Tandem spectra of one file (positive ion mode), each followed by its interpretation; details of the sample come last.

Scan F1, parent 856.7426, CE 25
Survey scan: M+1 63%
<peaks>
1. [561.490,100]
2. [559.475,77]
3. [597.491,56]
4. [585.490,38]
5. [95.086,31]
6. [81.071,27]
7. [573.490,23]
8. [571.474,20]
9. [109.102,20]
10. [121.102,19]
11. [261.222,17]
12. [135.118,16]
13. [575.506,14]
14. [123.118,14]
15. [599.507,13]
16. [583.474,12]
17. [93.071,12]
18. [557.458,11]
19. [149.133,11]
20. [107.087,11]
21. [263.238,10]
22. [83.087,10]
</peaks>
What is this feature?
triacylglycerol; TG 51:5; C54H94O6; [M+NH4]+. Only the total of carbons and double bonds is known. It comes off at 16.0 min.
Peak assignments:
- 81.071: C6H9+
- 83.087: C6H11+
- 93.071: C7H9+
- 95.086: C7H11+
- 107.087: C8H11+
- 109.102: C8H13+
- 121.102: C9H13+
- 123.118: C9H15+
- 135.118: C10H15+
- 149.133: C11H17+
- 263.238: C18H31O+
- 559.475: C36H63O4+
- 561.490: C36H65O4+
- 573.490: C37H65O4+
- 585.490: C38H65O4+
- 597.491: C39H65O4+
- 599.507: C39H67O4+

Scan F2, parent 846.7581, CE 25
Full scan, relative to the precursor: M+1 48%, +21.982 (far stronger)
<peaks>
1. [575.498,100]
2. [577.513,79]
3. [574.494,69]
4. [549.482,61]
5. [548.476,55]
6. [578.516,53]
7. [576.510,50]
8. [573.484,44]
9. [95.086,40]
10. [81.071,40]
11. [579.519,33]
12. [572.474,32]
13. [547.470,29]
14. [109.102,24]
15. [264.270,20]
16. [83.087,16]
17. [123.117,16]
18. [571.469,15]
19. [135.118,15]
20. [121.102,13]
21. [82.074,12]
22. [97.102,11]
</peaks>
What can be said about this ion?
The ion is C53H100NO6+. Likely class: Glycerolipids. It comes off at 16.0 min.
Peak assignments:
- 81.071: C6H9+
- 83.087: C6H11+
- 95.086: C7H11+
- 97.102: C7H13+
- 109.102: C8H13+
- 121.102: C9H13+
- 123.117: C9H15+
- 135.118: C10H15+
- 264.270: C18H34N+
- 549.482: C34H63NO4+•
- 575.498: C36H65NO4+•
- 577.513: C36H67NO4+•

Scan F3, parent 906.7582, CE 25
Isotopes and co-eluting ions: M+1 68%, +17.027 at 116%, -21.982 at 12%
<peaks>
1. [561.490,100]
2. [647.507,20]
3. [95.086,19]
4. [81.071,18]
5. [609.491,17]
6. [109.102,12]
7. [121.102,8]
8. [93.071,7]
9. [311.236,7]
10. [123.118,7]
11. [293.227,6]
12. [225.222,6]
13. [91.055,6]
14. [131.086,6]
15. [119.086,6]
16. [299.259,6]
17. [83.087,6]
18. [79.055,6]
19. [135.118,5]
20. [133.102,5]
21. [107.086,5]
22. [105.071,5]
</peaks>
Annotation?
triacylglycerol; TG 55:8; C58H96O6; [M+NH4]+. It comes off at 16.0 min.
Peak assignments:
- 79.055: C6H7+
- 81.071: C6H9+
- 83.087: C6H11+
- 91.055: C7H7+
- 93.071: C7H9+
- 95.086: C7H11+
- 105.071: C8H9+
- 107.086: C8H11+
- 109.102: C8H13+
- 119.086: C9H11+
- 121.102: C9H13+
- 123.118: C9H15+
- 131.086: C10H11+
- 133.102: C10H13+
- 135.118: C10H15+
- 299.259: C18H35O3+
- 609.491: C40H65O4+
- 647.507: C43H67O4+

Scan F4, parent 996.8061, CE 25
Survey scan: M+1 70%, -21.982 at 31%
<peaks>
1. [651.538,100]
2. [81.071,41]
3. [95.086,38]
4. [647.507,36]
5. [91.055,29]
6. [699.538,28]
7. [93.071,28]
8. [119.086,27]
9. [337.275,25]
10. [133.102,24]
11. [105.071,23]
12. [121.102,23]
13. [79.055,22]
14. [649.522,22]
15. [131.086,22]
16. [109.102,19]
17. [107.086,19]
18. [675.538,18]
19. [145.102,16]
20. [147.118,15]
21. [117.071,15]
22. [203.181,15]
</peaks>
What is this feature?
Lipid: TG 62:12 (C65H102O6, [M+NH4]+). Sum composition; the individual chains are not resolved. It comes off at 16.0 min.
Peak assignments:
- 79.055: C6H7+
- 81.071: C6H9+
- 91.055: C7H7+
- 93.071: C7H9+
- 95.086: C7H11+
- 105.071: C8H9+
- 107.086: C8H11+
- 109.102: C8H13+
- 117.071: C9H9+
- 119.086: C9H11+
- 121.102: C9H13+
- 131.086: C10H11+
- 133.102: C10H13+
- 145.102: C11H13+
- 147.118: C11H15+
- 203.181: C15H23+
- 647.507: C43H67O4+
- 649.522: C43H69O4+
- 651.538: C43H71O4+
- 675.538: C45H71O4+
- 699.538: C47H71O4+

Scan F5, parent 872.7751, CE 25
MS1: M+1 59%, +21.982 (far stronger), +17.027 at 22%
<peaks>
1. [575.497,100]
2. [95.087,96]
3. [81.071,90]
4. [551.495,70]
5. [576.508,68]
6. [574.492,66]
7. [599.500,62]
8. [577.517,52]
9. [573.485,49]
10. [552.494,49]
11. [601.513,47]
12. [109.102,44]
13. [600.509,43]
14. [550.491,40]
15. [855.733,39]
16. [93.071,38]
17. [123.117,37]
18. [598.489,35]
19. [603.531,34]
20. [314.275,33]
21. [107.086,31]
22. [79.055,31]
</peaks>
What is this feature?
The ion is C55H102NO6+. Likely class: Glycerolipids. It comes off at 16.1 min.
Peak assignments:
- 79.055: C6H7+
- 81.071: C6H9+
- 93.071: C7H9+
- 95.087: C7H11+
- 107.086: C8H11+
- 109.102: C8H13+
- 123.117: C9H15+
- 552.494: C38H64O2+•
- 575.497: C36H65NO4+•
- 601.513: C38H67NO4+•

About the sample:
Mass spectrometer: Thermo Q Exactive Plus Orbitrap
Run details: method: positive mode, reversed phase C18; run type: pooled QC; chromatography: Reversed phase; ACQUITY UPLC CSH C18 (100 x 2.1mm,1.7um); material: Liver
Project: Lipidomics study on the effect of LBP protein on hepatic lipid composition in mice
